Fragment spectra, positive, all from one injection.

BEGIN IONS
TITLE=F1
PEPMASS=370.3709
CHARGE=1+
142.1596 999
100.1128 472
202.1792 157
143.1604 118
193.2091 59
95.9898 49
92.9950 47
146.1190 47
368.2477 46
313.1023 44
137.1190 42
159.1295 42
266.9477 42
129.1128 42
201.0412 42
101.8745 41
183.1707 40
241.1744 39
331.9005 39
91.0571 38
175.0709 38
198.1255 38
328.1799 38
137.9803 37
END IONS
Likely formula C23H47NO2 ([M+H]+, ion C23H48NO2+). tR 359 s.
Assigned peaks: 202.1792 = C11H24NO2+ loss of C12H24; 142.1596 = C9H20N+; 100.1128 = C6H14N+
Ranked candidates for C23H47NO2 [M+H]+: 15% CCCCCCCCCCCCOC(=O)CCN(CCCC)CCCC (in silico); 85% other

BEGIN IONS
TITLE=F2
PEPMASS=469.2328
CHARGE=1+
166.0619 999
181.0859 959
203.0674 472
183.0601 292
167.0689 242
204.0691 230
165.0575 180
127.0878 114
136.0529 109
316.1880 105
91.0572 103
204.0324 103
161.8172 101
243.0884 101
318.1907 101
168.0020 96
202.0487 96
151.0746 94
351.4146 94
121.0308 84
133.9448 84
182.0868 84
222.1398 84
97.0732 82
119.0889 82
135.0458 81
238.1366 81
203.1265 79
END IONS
lomerizine, COc1ccc(CN2CCN(C(c3ccc(F)cc3)c3ccc(F)cc3)CC2)c(OC)c1OC; C27H30F2N2O3, [M+H]+. No standard was run. tR 288 s.
Assigned peaks: 202.0487 = C11H8NO3+; 181.0859 = C10H13O3+ (piece *Cc1ccc(OC)c(OC)c1OC); 167.0689 = C9H11O3+ (piece *c1ccc(OC)c(OC)c1OC); 135.0458 = C5H8FO3+; 127.0878 = C6H11N2O+; 121.0308 = C4H6FO3+
Ranked candidates for C27H30F2N2O3 [M+H]+: 100% lomerizine, COc1ccc(CN2CCN(C(c3ccc(F)cc3)c3ccc(F)cc3)CC2)c(OC)c1OC; 0% other

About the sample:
Acquired on: maXis
Run type: standard
Dose: 10 µM
Extract: methanol
Project: NIH Pharmacologically Active Library
MassIVE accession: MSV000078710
